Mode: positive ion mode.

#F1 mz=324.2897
strong (>30%): 62.0607 [C2H8NO+]
medium (5-30%): 67.0549 [C5H7+] 69.0704 [C5H9+] 81.0703 [C6H9+] 93.0702 [C7H9+] 95.0862 [C7H11+] 109.1016 [C8H13+]
weak (<5%): 55.0549 [C4H7+] 57.0706 [C4H9+] 71.0861 [C5H11+] 83.0861 [C6H11+] 97.1017 [C7H13+] 121.1007 [C9H13+] 123.1172 [C9H15+]
Lipid NAE 18:2 (C20H37NO2, [M+H]+), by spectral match. Double-bond position and branching are not determined. Eluted at 6.5 min.

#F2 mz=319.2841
strong (>30%): 57.0706 [C4H9+] 89.0602
medium (5-30%): 71.0862 [C5H11+] 85.1017 [C6H13+]
weak (<5%): 60.0450 63.0259 73.0289 133.0852 142.1757
C18H38O4, seen as [M+H]+. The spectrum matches Triethylene Glycol Monododecyl Ether, CCCCCCCCCCCCOCCOCCOCCO (MSI level 2). Chain isomers are possible. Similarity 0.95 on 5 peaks. Eluted at 6.6 min.

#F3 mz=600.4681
strong (>30%): 57.0706 [C4H9+] 89.0601 [C4H9O2+] 133.0860 [C6H13O3+]
medium (5-30%): 71.0861 [C5H11+] 73.0652 [C4H9O+] 85.1017 [C6H13+] 87.0445
weak (<5%): 117.0910 [C6H13O2+]
Neutral formula C30H62O10 ([M+NH4]+); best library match Polidocanol, SMILES CCCCCCCCCCCCOCCOCCOCCOCCOCCOCCOCCOCCOCCO. Chain isomers are possible. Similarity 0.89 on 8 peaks. Eluted at 6.7 min.

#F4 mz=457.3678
strong (>30%): 95.0860 [C7H11+] 107.0860 [C8H11+] 109.1014 [C8H13+] 121.1015 [C9H13+] 149.1325 [C11H17+] 163.1483 [C12H19+] 189.1640 [C14H21+] 191.1796 [C14H23+] 203.1789 [C15H23+]
medium (5-30%): 69.0704 [C5H9+] 81.0704 [C6H9+] 93.0703 [C7H9+] 119.0858 [C9H11+] 123.1168 [C9H15+] 133.1012 [C10H13+] 135.1169 [C10H15+] 147.1167 [C11H15+] 161.1328 [C12H17+] 173.1323 [C13H17+] 175.1484 [C13H19+] 177.1637 [C13H21+] 187.1485 [C14H19+] 201.1635 [C15H21+] 231.2104 [C17H27+] 275.1095 297.2583 [C22H33+] 393.3498 411.3622 [C29H47O+ (loss of CH2O2)]
Neutral formula C30H48O3 ([M+H]+); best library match Ursolic acid, SMILES CC1CCC2(C(=O)O)CCC3(C)C(=CCC4C5(C)CCC(O)C(C)(C)C5CCC43C)C2C1C. The isomer Oleanolic acid (CC1(C)CCC2(C(=O)O)CCC3(C)C(=CCC4C5(C)CCC(O)C(C)(C)C5CCC43C)C2C1) fits about as well. Eluted at 7.0 min.

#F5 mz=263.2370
strong (>30%): 67.0549 [C5H7+] 81.0704 [C6H9+] 95.0859 [C7H11+] 109.1014 [C8H13+] 121.1014 [C9H13+] 133.1013 [C10H13+] 245.2262 [C18H29+ (loss of H2O)] 263.2367 [C18H31O+ precursor]
medium (5-30%): 57.0706 [C4H9+] 69.0705 [C5H9+] 71.0861 79.0548 [C6H7+] 83.0860 [C6H11+] 91.0546 [C7H7+] 93.0703 [C7H9+] 97.1015 105.0703 [C8H9+] 107.0859 [C8H11+] 119.0858 [C9H11+] 123.1169 [C9H15+] 135.1167 [C10H15+] 137.1327 147.1167 [C11H15+] 149.1323 [C11H17+] 161.1326 [C12H17+] 163.1477 [C12H19+] 175.1483 [C13H19+ (loss of C5H12O)] 189.1635 [C14H21+ (loss of C4H10O)]
C18H30O, seen as [M+H]+. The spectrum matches 2,4,6-Tri-tert-butylphenol, CC(C)(C)c1cc(C(C)(C)C)c(O)c(C(C)(C)C)c1 (MSI level 2). Stereochemistry is not determined. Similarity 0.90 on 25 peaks. Eluted at 7.3 min.

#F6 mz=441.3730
strong (>30%): 81.0704 [C6H9+] 95.0860 [C7H11+] 107.0858 [C8H11+] 109.1015 [C8H13+] 121.1014 [C9H13+] 133.1013 [C10H13+] 135.1170 [C10H15+] 149.1326 [C11H17+] 177.1638 [C13H21+] 189.1637 [C14H21+]
medium (5-30%): 69.0705 [C5H9+] 83.0861 [C6H11+] 93.0703 [C7H9+] 105.0701 [C8H9+] 119.0857 [C9H11+] 123.1170 [C9H15+] 137.1324 [C10H17+] 145.1013 [C11H13+] 147.1168 [C11H15+] 159.1170 [C12H15+] 161.1324 [C12H17+] 163.1483 [C12H19+] 175.1483 [C13H19+] 187.1483 [C14H19+] 191.1790 [C14H23+] 201.1636 [C15H21+] 203.1793 [C15H23+] 215.1796 [C16H23+]
Putatively 22-Hydoxy-2-hopen-1-one (C30H48O2, [M+H]+): CC(C)(O)C1CCC2(C)C1CCC1(C)C2CCC2C3(C)C(=O)C=CC(C)(C)C3CCC21C. Eluted at 7.4 min.

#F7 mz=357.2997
strong (>30%): 57.0706 [C4H9+] 67.0548 [C5H7+] 69.0704 [C5H9+] 81.0703 [C6H9+] 83.0861 [C6H11+] 93.0703 [C7H9+] 95.0859 [C7H11+] 97.1016 [C7H13+] 107.0857 [C8H11+] 109.1015 [C8H13+] 115.9644 121.1012 [C9H13+] 135.1167 [C10H15+] 149.1326 [C11H17+]
medium (5-30%): 55.0549 [C4H7+] 71.0860 [C5H11+] 79.0545 [C6H7+] 85.1015 [C6H13+] 97.0651 [C6H9O+] 98.0969 111.0804 [C7H11O+] 111.1170 [C8H15+] 123.1169 [C9H15+] 133.9748 139.1114 163.1479 [C12H19+] 247.2418
weak (<5%): 137.1325
Lipid MG 18:1 (C21H40O4, [M+H]+), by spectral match. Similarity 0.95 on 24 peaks. Eluted at 7.5 min.

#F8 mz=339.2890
strong (>30%): 55.0549 [C4H7+] 57.0342 [C3H5O+] 57.0705 [C4H9+] 67.0548 [C5H7+] 69.0704 [C5H9+] 81.0703 [C6H9+] 83.0859 [C6H11+] 95.0858 [C7H11+] 97.1015 [C7H13+] 109.1013 [C8H13+] 121.1013 [C9H13+]
medium (5-30%): 71.0861 [C5H11+] 79.0547 [C6H7+] 85.1015 [C6H13+] 93.0704 [C7H9+] 97.0651 [C6H9O+] 107.0859 [C8H11+] 111.1170 [C8H15+] 123.1169 [C9H15+] 125.0960 [C8H13O+] 135.1169 [C10H15+] 149.1330 [C11H17+] 339.2888 [C21H39O3+ precursor]
weak (<5%): 85.0653 [C5H9O+] 111.0807 [C7H11O+] 139.1115 [C9H15O+] 163.1480 [C12H19+] 189.0058
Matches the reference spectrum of MG 18:1: C21H40O4, ion [M+H-H2O]+. Double-bond position and branching are not determined. Eluted at 7.5 min.

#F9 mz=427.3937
strong (>30%): 69.0705 [C5H9+] 81.0704 [C6H9+] 95.0859 [C7H11+] 107.0859 [C8H11+] 109.1015 [C8H13+] 121.1013 [C9H13+] 123.1170 [C9H15+] 135.1168 [C10H15+] 137.1325 [C10H17+] 149.1326 [C11H17+] 163.1481 191.1794 [C14H23+]
medium (5-30%): 63.9945 83.0860 93.0704 [C7H9+] 97.1016 119.0855 125.0963 133.1013 [C10H13+] 139.1116 147.1167 [C11H15+] 161.1326 [C12H17+] 175.1478 189.1638 203.1797 [C15H23+] 205.1950 217.1949 [C16H25+] 231.2107
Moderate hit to lanosterol, CC(C)=CCCC(C)C1CCC2(C)C3=C(CCC12C)C1(C)CCC(O)C(C)(C)C1CC3; C30H50O as [M+H]+. The formula is firmer than the structure. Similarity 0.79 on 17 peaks. Eluted at 7.9 min.

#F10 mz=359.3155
strong (>30%): 57.0706 [C4H9+] 71.0861 [C5H11+] 85.1017 [C6H13+] 95.0859 [C7H11+]
medium (5-30%): 55.0550 [C4H7+] 57.0341 [C3H5O+] 67.0548 [C5H7+] 69.0705 [C5H9+] 81.0704 [C6H9+] 83.0860 [C6H11+] 97.1015 [C7H13+] 109.1014 [C8H13+] 123.1170 [C9H15+]
weak (<5%): 99.1173 [C7H15+] 111.1172 [C8H15+] 341.3047 [C21H41O3+ (loss of H2O)]
[M+H]+ of MG 18:0, C21H42O4; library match, given at the level the spectrum supports. The spectrum gives chain length, not branching or attachment site. Eluted at 8.0 min.

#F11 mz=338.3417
strong (>30%): 55.0550 [C4H7+] 57.0706 [C4H9+] 69.0705 [C5H9+] 71.0861 [C5H11+] 81.0704 [C6H9+] 83.0860 [C6H11+] 95.0859 [C7H11+] 97.1016 [C7H13+] 111.1171 [C8H15+] 121.1014 [C9H13+] 135.1168 [C10H15+]
medium (5-30%): 63.9245 67.0549 [C5H7+] 85.1016 [C6H13+] 86.0605 [C4H8NO+] 93.0703 [C7H9+] 97.0652 [C6H9O+] 100.0760 [C5H10NO+] 107.0858 [C8H11+] 109.1013 [C8H13+] 111.0807 [C7H11O+] 114.0916 [C6H12NO+] 123.1171 [C9H15+] 125.0962 [C8H13O+] 128.1067 [C7H14NO+] 149.1325 [C11H17+] 163.1486 [C12H19+] 338.3412 [C22H44NO+ precursor]
C22H43NO, seen as [M+H]+: FA 22:1 amide. Eluted at 8.4 min.

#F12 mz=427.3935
strong (>30%): 81.0704 [C6H9+] 95.0859 [C7H11+] 109.1014 [C8H13+] 121.1013 [C9H13+] 123.1170 [C9H15+] 137.1324 [C10H17+] 149.1325 [C11H17+] 191.1794 [C14H23+] 217.1949 [C16H25+]
medium (5-30%): 67.0548 69.0704 [C5H9+] 83.0860 85.0653 97.1015 107.0858 [C8H11+] 135.1168 [C10H15+] 161.1324 [C12H17+] 163.1481 175.1483 177.1638 179.1792 189.1638 192.1826 203.1794 [C15H23+] 205.1949 [C15H25+] 231.2106 263.2366 409.3827 [C30H49+ (loss of H2O)]
[M+H]+ of C30H50O. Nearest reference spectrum lanosterol, C1(C(C)CCC=C(C)C)CCC2(C)C3=C(CCC12C)C1(C)CCC(O)C(C)(C)C1CC3; the fit is partial, so an isomer is as likely. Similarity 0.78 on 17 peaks. Eluted at 8.5 min.

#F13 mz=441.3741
strong (>30%): 81.0704 [C6H9+] 95.0859 [C7H11+] 97.1016 107.0858 [C8H11+] 109.1014 [C8H13+] 121.1014 [C9H13+] 123.1170 [C9H15+] 135.1169 [C10H15+] 149.1324 [C11H17+]
medium (5-30%): 55.0549 [C4H7+] 57.0706 [C4H9+] 67.0547 [C5H7+] 69.0704 [C5H9+] 83.0860 [C6H11+] 93.0703 [C7H9+] 119.0857 [C9H11+] 133.1012 [C10H13+] 137.1326 147.1166 [C11H15+] 161.1325 [C12H17+] 163.1483 [C12H19+] 167.1069 175.1481 [C13H19+] 189.1637 [C14H21+] 203.1792 205.1949 217.1949 245.2257
[M+H-2H2O]+ of C30H52O4. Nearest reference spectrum Protopanaxatriol, CC(C)=CCCC(C)(O)C1CCC2(C)C1C(O)CC1C3(C)CCC(O)C(C)(C)C3C(O)CC12C; the fit is partial, so an isomer is as likely. Eluted at 8.9 min.

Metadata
Organism: Euphorbiaceae
Acquired on: Q-Exactive Plus
Preparation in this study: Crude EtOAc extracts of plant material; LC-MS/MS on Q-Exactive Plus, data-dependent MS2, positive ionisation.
Setting: New Caledonia
Extract: ethyl acetate
Material: plant crude extract
Method: Q-Exactive Plus, ddMS2, positive mode
Project: New Caledonian Euphorbiaceae part2
Repository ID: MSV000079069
